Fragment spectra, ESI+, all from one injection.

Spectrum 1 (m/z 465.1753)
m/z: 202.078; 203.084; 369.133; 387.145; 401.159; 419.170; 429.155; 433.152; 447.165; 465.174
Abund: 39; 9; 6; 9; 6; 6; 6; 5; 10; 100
ann: -; -; C21H21O6+ (loss of C2H8O4); C21H23O7+ (loss of C2H6O3); C22H25O7+ (loss of CH2O2 + H2O); C22H27O8+ (loss of CH2O2); C23H25O8+ (loss of 2 H2O); -; C23H27O9+ (loss of H2O); C23H29O10+ precursor
ID: Best ion formula, uncertain: C23H29O10+. Confidence 0.75. RT = 321 s

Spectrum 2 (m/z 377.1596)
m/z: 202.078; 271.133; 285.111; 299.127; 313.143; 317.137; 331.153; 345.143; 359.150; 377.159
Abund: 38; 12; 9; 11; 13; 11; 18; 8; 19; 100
ann: -; C17H19O3+; C17H17O4+ (loss of C3H8O3); C18H19O4+ (loss of C2H6O3); C19H21O4+ (loss of CH2O2 + H2O); -; C19H23O5+ (loss of CH2O2); -; C20H23O6+ (loss of H2O); C20H25O7+ precursor
ID: Ion formula C20H25O7+; adduct and structure open. Confidence 1.00. RT = 322 s

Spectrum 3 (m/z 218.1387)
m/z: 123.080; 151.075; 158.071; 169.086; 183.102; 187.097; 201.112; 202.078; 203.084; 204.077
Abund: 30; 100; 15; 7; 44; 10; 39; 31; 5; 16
ann: C8H11O+ (loss of C2H9NO3); C9H11O2+ (loss of CH9NO2); -; C9H13O3+ (loss of CH7NO); C10H15O3+ (loss of H2O + NH3); C9H15O4+ (loss of CH5N); C10H17O4+ (loss of NH3); -; -; -
ID: Ion formula C10H20NO4+; adduct and structure open. Confidence 1.00. RT = 323 s

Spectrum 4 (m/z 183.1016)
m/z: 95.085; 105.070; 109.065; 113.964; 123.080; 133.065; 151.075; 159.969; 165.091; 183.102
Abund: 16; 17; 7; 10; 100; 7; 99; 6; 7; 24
ann: C7H11+ (loss of C3H4O3); C8H9+ (loss of C2H6O3); C7H9O+ (loss of C3H6O2); -; C8H11O+ (loss of C2H4O2); C9H9O+ (loss of CH6O2); C9H11O2+ (loss of CH4O); -; C10H13O2+ (loss of H2O); C10H15O3+ precursor
ID: Ion formula C10H15O3+; adduct and structure open. Confidence 0.98. RT = 323 s

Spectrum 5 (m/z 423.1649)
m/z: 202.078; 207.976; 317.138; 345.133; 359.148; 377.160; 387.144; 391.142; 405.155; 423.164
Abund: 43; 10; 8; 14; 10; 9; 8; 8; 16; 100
ann: -; -; C18H21O5+; C19H21O6+ (loss of C2H6O3); C20H23O6+ (loss of CH2O2 + H2O); C20H25O7+ (loss of CH2O2); C21H23O7+ (loss of 2 H2O); -; C21H25O8+ (loss of H2O); C21H27O9+ precursor
ID: Likely formula C21H26O9 ([M+H]+, ion C21H27O9+). Confidence 0.74. RT = 323 s

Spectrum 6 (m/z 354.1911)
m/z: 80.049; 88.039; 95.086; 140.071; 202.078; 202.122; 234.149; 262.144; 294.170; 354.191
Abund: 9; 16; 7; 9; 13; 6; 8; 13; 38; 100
ann: C5H6N+; C3H6NO2+; C7H11+; C7H10NO2+; -; C13H16NO+; C14H20NO2+; C15H20NO3+ (loss of C3H8O3); C16H24NO4+ (loss of C2H4O2); C18H28NO6+ precursor
ID: Likely formula C18H27NO6 ([M+H]+, ion C18H28NO6+). Class: Carboxylic acids and derivatives. Confidence 0.83. RT = 324 s.
Structure candidates for C18H27NO6 [M+H]+, most likely first: COC(=O)CC1C(C(C)=CC=CC(C)C(=O)OC)CNC1C(=O)OC (in silico) (0.12) | not listed (0.88)

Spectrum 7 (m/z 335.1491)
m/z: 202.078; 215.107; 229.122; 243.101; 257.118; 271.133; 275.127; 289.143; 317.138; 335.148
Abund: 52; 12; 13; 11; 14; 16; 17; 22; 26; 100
ann: -; C14H15O2+; C15H17O2+; C15H15O3+ (loss of C3H8O3); C16H17O3+ (loss of C2H6O3); C17H19O3+ (loss of CH2O2 + H2O); C16H19O4+ (loss of C2H4O2); C17H21O4+ (loss of CH2O2); C18H21O5+ (loss of H2O); C18H23O6+ precursor
ID: Ion formula C18H23O6+; adduct and structure open. Confidence 0.99. RT = 324 s

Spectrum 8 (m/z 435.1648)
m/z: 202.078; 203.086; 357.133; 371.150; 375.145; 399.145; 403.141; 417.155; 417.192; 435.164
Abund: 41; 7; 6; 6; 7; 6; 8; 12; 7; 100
ann: -; -; C20H21O6+ (loss of C2H6O3); C21H23O6+ (loss of CH2O2 + H2O); -; C22H23O7+ (loss of 2 H2O); -; C22H25O8+ (loss of H2O); -; C22H27O9+ precursor
ID: Ion formula C22H27O9+; adduct and structure open. Confidence 0.98. RT = 324 s

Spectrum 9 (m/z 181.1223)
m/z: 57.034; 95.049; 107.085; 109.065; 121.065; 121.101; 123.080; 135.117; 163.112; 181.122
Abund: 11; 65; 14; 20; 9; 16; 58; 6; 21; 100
ann: C3H5O+; C6H7O+ (loss of C5H10O); C8H11+ (loss of C3H6O2); C7H9O+ (loss of C4H8O); C8H9O+ (loss of C3H8O); C9H13+ (loss of C2H4O2); C8H11O+ (loss of C3H6O); C10H15+ (loss of CH2O2); C11H15O+ (loss of H2O); C11H17O2+ precursor
ID: Ion formula C11H17O2+; adduct and structure open. Confidence 0.99. RT = 324 s

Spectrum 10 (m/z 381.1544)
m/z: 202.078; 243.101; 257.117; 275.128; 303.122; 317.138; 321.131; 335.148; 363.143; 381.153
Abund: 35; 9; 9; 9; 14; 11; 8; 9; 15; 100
ann: -; C15H15O3+; C16H17O3+; C16H19O4+; C17H19O5+ (loss of C2H6O3); C18H21O5+ (loss of CH2O2 + H2O); -; C18H23O6+ (loss of CH2O2); C19H23O7+ (loss of H2O); C19H25O8+ precursor
ID: Likely formula C19H24O8 ([M+H]+, ion C19H25O8+). Confidence 0.94. RT = 326 s

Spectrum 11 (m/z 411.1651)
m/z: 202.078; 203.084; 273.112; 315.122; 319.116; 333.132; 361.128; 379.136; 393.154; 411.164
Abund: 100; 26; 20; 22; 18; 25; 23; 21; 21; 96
ann: -; -; C16H17O4+; C18H19O5+ (loss of C2H8O4); -; C18H21O6+ (loss of C2H6O3); C19H21O7+ (loss of CH6O2); -; C20H25O8+ (loss of H2O); C20H27O9+ precursor
ID: Likely formula C20H26O9 ([M+H]+, ion C20H27O9+). Confidence 0.89. RT = 326 s

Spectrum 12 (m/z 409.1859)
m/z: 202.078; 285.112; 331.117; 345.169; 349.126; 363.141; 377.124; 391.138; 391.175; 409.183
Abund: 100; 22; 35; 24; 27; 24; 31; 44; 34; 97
ann: -; -; C18H19O6+ (loss of C3H10O2); C20H25O5+ (loss of CH2O2 + H2O); -; -; -; -; C21H27O7+ (loss of H2O); C21H29O8+ precursor
ID: Likely formula C21H28O8 ([M+H]+, ion C21H29O8+). Confidence 0.92. RT = 327 s

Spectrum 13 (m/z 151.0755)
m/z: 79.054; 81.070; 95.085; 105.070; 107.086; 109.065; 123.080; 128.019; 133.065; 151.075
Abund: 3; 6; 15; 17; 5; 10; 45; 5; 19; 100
ann: C6H7+ (loss of C3H4O2); C6H9+ (loss of C3H2O2); C7H11+ (loss of C2O2); C8H9+ (loss of CH2O2); C8H11+ (loss of CO2); C7H9O+ (loss of C2H2O); C8H11O+ (loss of CO); -; C9H9O+ (loss of H2O); C9H11O2+ precursor
ID: Ion formula C9H11O2+; adduct and structure open. Confidence 1.00. RT = 327 s

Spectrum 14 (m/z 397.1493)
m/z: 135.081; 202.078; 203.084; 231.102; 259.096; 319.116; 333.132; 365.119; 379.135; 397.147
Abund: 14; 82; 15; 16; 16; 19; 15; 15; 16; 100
ann: C9H11O+; -; -; C14H15O3+; C15H15O4+; -; C18H21O6+ (loss of CH2O2 + H2O); -; -; C19H25O9+ precursor
ID: Likely formula C19H24O9 ([M+H]+, ion C19H25O9+). Confidence 0.92. RT = 328 s

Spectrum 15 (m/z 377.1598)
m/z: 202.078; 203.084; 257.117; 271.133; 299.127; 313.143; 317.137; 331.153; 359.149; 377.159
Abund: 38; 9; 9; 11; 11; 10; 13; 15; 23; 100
ann: -; -; C16H17O3+; C17H19O3+; C18H19O4+ (loss of C2H6O3); C19H21O4+ (loss of CH2O2 + H2O); C18H21O5+ (loss of C2H4O2); C19H23O5+ (loss of CH2O2); C20H23O6+ (loss of H2O); C20H25O7+ precursor
ID: Ion formula C20H25O7+; adduct and structure open. Confidence 1.00. RT = 328 s

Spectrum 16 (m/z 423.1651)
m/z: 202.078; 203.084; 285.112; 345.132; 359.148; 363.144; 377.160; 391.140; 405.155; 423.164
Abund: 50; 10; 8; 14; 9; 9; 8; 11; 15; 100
ann: -; -; C17H17O4+; C19H21O6+ (loss of C2H6O3); C20H23O6+ (loss of CH2O2 + H2O); C19H23O7+ (loss of C2H4O2); C20H25O7+ (loss of CH2O2); C20H23O8+ (loss of CH4O); C21H25O8+ (loss of H2O); C21H27O9+ precursor
ID: Likely formula C21H26O9 ([M+H]+, ion C21H27O9+). Confidence 0.87. RT = 329 s

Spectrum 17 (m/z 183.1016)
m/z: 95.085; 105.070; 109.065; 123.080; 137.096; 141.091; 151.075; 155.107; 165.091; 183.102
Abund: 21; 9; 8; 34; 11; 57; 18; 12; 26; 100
ann: C7H11+ (loss of C3H4O3); C8H9+ (loss of C2H6O3); C7H9O+ (loss of C3H6O2); C8H11O+ (loss of C2H4O2); C9H13O+ (loss of CH2O2); C8H13O2+ (loss of C2H2O); C9H11O2+ (loss of CH4O); C9H15O2+ (loss of CO); C10H13O2+ (loss of H2O); C10H15O3+ precursor
ID: Ion formula C10H15O3+; adduct and structure open. Confidence 1.00. RT = 329 s

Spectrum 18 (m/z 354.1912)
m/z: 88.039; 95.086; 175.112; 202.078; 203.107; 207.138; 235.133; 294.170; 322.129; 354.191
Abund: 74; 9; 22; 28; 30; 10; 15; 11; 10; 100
ann: C3H6NO2+; C7H11+; C12H15O+; -; C13H15O2+; C13H19O2+; C14H19O3+; C16H24NO4+ (loss of C2H4O2); -; C18H28NO6+ precursor
ID: Ion formula C18H28NO6+; adduct and structure open. Class: Carboxylic acids and derivatives. Confidence 0.98. RT = 330 s

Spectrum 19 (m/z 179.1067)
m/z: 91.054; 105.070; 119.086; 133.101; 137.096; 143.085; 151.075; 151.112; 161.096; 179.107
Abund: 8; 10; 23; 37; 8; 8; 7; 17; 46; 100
ann: C7H7+ (loss of C4H8O2); C8H9+ (loss of C3H6O2); C9H11+ (loss of C2H4O2); C10H13+ (loss of CH2O2); C9H13O+ (loss of C2H2O); C11H11+ (loss of 2 H2O); C9H11O2+ (loss of C2H4); C10H15O+ (loss of CO); C11H13O+ (loss of H2O); C11H15O2+ precursor
ID: Ion formula C11H15O2+; adduct and structure open. Confidence 1.00. RT = 331 s

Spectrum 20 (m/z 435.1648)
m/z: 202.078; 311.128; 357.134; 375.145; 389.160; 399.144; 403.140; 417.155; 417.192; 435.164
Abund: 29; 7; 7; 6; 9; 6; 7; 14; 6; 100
ann: -; C19H19O4+; C20H21O6+ (loss of C2H6O3); -; C21H25O7+ (loss of CH2O2); C22H23O7+ (loss of 2 H2O); C21H23O8+ (loss of CH4O); C22H25O8+ (loss of H2O); -; C22H27O9+ precursor
ID: Ion formula C22H27O9+; adduct and structure open. Confidence 0.98. RT = 331 s

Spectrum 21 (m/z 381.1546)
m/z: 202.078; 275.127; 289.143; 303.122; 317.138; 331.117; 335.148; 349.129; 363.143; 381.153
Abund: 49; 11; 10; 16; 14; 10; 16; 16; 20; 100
ann: -; C16H19O4+; C17H21O4+ (loss of C2H4O4); C17H19O5+ (loss of C2H6O3); C18H21O5+ (loss of CH2O2 + H2O); C18H19O6+ (loss of CH6O2); -; -; -; C19H25O8+ precursor
ID: Likely formula C19H24O8 ([M+H]+, ion C19H25O8+). Confidence 0.95. RT = 332 s

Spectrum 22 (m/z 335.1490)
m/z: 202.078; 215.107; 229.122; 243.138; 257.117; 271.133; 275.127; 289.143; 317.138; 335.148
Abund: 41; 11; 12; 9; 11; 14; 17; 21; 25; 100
ann: -; C14H15O2+; C15H17O2+; C16H19O2+ (loss of C2H4O4); C16H17O3+ (loss of C2H6O3); C17H19O3+ (loss of CH2O2 + H2O); C16H19O4+ (loss of C2H4O2); C17H21O4+ (loss of CH2O2); C18H21O5+ (loss of H2O); C18H23O6+ precursor
ID: Ion formula C18H23O6+; adduct and structure open. Confidence 0.99. RT = 333 s

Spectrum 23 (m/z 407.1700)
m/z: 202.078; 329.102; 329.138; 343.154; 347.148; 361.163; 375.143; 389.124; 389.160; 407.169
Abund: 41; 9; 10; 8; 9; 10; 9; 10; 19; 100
ann: -; C18H17O6+ (loss of C3H10O2); C19H21O5+ (loss of C2H6O3); C20H23O5+ (loss of CH2O2 + H2O); C19H23O6+ (loss of C2H4O2); -; -; -; C21H25O7+ (loss of H2O); C21H27O8+ precursor
ID: Likely formula C21H26O8 ([M+H]+, ion C21H27O8+). Confidence 0.88. RT = 333 s

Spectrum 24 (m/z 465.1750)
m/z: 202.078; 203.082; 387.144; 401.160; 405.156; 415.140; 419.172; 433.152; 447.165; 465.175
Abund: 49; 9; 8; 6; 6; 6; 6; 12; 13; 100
ann: -; -; C21H23O7+ (loss of C2H6O3); C22H25O7+ (loss of CH2O2 + H2O); C21H25O8+ (loss of C2H4O2); C22H23O8+ (loss of CH6O2); -; -; C23H27O9+ (loss of H2O); C23H29O10+ precursor
ID: Best ion formula, uncertain: C23H29O10+. Confidence 0.75. RT = 334 s

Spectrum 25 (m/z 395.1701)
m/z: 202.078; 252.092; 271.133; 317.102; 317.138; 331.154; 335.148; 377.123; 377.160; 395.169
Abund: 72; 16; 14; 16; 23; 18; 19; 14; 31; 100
ann: -; -; C17H19O3+; C17H17O6+ (loss of C3H10O2); C18H21O5+ (loss of C2H6O3); C19H23O5+ (loss of CH2O2 + H2O); -; -; C20H25O7+ (loss of H2O); C20H27O8+ precursor
ID: Likely formula C20H26O8 ([M+H]+, ion C20H27O8+). Confidence 0.93. RT = 334 s

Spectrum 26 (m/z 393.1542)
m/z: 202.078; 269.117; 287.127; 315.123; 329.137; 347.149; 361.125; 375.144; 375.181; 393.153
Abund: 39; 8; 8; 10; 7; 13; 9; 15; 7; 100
ann: -; C17H17O3+; C17H19O4+; C18H19O5+ (loss of C2H6O3); -; C19H23O6+ (loss of CH2O2); -; C20H23O7+ (loss of H2O); -; C20H25O8+ precursor
ID: Likely formula C20H24O8 ([M+H]+, ion C20H25O8+). Confidence 0.86. RT = 334 s

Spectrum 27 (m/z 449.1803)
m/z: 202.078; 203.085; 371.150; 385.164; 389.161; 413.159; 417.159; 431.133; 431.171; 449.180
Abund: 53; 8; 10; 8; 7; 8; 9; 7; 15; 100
ann: -; -; C21H23O6+ (loss of C2H6O3); C22H25O6+ (loss of CH2O2 + H2O); -; C23H25O7+ (loss of 2 H2O); -; -; C23H27O8+ (loss of H2O); C23H29O9+ precursor
ID: Ion formula C23H29O9+; adduct and structure open. Confidence 0.97. RT = 334 s

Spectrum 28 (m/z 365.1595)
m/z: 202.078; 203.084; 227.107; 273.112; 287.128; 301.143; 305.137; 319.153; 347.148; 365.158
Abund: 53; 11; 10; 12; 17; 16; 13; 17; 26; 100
ann: -; -; C15H15O2+; C16H17O4+ (loss of C3H8O3); C17H19O4+ (loss of C2H6O3); C18H21O4+ (loss of CH2O2 + H2O); -; C18H23O5+ (loss of CH2O2); C19H23O6+ (loss of H2O); C19H25O7+ precursor
ID: Likely formula C19H24O7 ([M+H]+, ion C19H25O7+). Confidence 0.92. RT = 335 s

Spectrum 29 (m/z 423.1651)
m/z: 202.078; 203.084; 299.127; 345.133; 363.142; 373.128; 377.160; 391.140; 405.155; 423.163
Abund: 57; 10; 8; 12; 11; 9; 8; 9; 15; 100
ann: -; -; -; C19H21O6+ (loss of C2H6O3); -; C20H21O7+ (loss of CH6O2); C20H25O7+ (loss of CH2O2); C20H23O8+ (loss of CH4O); C21H25O8+ (loss of H2O); C21H27O9+ precursor
ID: Likely formula C21H26O9 ([M+H]+, ion C21H27O9+). Confidence 0.86. RT = 335 s

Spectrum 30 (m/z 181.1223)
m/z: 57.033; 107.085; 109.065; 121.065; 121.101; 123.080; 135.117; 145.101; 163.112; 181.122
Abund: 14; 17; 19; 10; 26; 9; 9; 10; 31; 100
ann: C3H5O+; C8H11+ (loss of C3H6O2); C7H9O+ (loss of C4H8O); C8H9O+ (loss of C3H8O); C9H13+ (loss of C2H4O2); C8H11O+ (loss of C3H6O); C10H15+ (loss of CH2O2); C11H13+ (loss of 2 H2O); C11H15O+ (loss of H2O); C11H17O2+ precursor
ID: Ion formula C11H17O2+; adduct and structure open. Confidence 1.00. RT = 337 s

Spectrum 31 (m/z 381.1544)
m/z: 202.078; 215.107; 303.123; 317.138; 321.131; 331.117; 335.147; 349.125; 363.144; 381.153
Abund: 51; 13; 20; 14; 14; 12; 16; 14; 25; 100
ann: -; C14H15O2+; C17H19O5+ (loss of C2H6O3); C18H21O5+ (loss of CH2O2 + H2O); -; C18H19O6+ (loss of CH6O2); -; -; C19H23O7+ (loss of H2O); C19H25O8+ precursor
ID: Likely formula C19H24O8 ([M+H]+, ion C19H25O8+). Confidence 0.94. RT = 338 s

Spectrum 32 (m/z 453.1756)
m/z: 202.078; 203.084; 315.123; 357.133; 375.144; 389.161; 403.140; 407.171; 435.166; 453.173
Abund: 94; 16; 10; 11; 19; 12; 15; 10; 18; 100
ann: -; -; C18H19O5+; C20H21O6+ (loss of C2H8O4); C20H23O7+ (loss of C2H6O3); C21H25O7+ (loss of CH2O2 + H2O); -; C21H27O8+ (loss of CH2O2); C22H27O9+ (loss of H2O); C22H29O10+ precursor
ID: Likely formula C22H28O10 ([M+H]+, ion C22H29O10+). Confidence 0.82. RT = 339 s

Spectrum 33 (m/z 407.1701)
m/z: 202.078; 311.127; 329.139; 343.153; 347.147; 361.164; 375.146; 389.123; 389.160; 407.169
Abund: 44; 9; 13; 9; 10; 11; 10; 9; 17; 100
ann: -; C19H19O4+ (loss of C2H8O4); C19H21O5+ (loss of C2H6O3); C20H23O5+ (loss of CH2O2 + H2O); -; C20H25O6+ (loss of CH2O2); -; -; C21H25O7+ (loss of H2O); C21H27O8+ precursor
ID: Likely formula C21H26O8 ([M+H]+, ion C21H27O8+). Confidence 0.89. RT = 339 s

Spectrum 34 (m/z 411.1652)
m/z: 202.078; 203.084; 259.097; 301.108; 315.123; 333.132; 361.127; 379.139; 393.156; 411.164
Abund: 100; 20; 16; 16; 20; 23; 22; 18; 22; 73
ann: -; -; C15H15O4+; C17H17O5+; C18H19O5+ (loss of C2H8O4); C18H21O6+ (loss of C2H6O3); C19H21O7+ (loss of CH6O2); C19H23O8+ (loss of CH4O); C20H25O8+ (loss of H2O); C20H27O9+ precursor
ID: Likely formula C20H26O9 ([M+H]+, ion C20H27O9+). Confidence 0.90. RT = 340 s

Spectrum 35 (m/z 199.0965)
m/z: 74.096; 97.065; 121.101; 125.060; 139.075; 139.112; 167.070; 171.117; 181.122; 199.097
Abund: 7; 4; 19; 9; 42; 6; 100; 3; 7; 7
ann: -; -; C9H13+ (loss of CH2O4); C7H9O2+ (loss of C3H6O2); C8H11O2+ (loss of C2H4O2); -; C9H11O3+ (loss of CH4O); -; -; C10H15O4+ precursor
ID: Likely formula C10H14O4 ([M+H]+, ion C10H15O4+). Confidence 0.87. RT = 340 s

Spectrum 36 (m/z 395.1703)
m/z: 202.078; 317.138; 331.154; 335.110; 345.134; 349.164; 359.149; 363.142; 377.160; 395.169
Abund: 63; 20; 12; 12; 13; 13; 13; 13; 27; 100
ann: -; C18H21O5+ (loss of C2H6O3); C19H23O5+ (loss of CH2O2 + H2O); -; C19H21O6+ (loss of CH6O2); C19H25O6+ (loss of CH2O2); C20H23O6+ (loss of 2 H2O); -; C20H25O7+ (loss of H2O); C20H27O8+ precursor
ID: Likely formula C20H26O8 ([M+H]+, ion C20H27O8+). Confidence 0.93. RT = 340 s

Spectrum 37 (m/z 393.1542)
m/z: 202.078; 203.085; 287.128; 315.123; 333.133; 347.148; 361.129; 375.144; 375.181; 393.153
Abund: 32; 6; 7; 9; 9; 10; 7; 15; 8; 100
ann: -; -; C17H19O4+; C18H19O5+ (loss of C2H6O3); C18H21O6+ (loss of C2H4O2); C19H23O6+ (loss of CH2O2); -; C20H23O7+ (loss of H2O); -; C20H25O8+ precursor
ID: Ion formula C20H25O8+; adduct and structure open. Confidence 1.00. RT = 341 s

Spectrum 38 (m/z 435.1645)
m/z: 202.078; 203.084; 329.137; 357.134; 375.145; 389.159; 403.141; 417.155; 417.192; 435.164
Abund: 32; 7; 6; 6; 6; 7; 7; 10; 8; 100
ann: -; -; C19H21O5+; C20H21O6+ (loss of C2H6O3); C20H23O7+ (loss of C2H4O2); C21H25O7+ (loss of CH2O2); -; C22H25O8+ (loss of H2O); -; C22H27O9+ precursor
ID: Ion formula C22H27O9+; adduct and structure open. Confidence 0.98. RT = 341 s

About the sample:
Listed for the study as a whole: Synechococcus, environmental samples
Mass spectrometer: Orbitrap Exploris 480
Preparation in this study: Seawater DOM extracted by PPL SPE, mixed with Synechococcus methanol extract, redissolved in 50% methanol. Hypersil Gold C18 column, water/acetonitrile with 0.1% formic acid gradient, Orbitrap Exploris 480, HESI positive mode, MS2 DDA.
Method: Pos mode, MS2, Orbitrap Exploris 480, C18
Material: marine DOM extract only
Data set: DOM Interlab Ring Trial LCMS - Lab 26
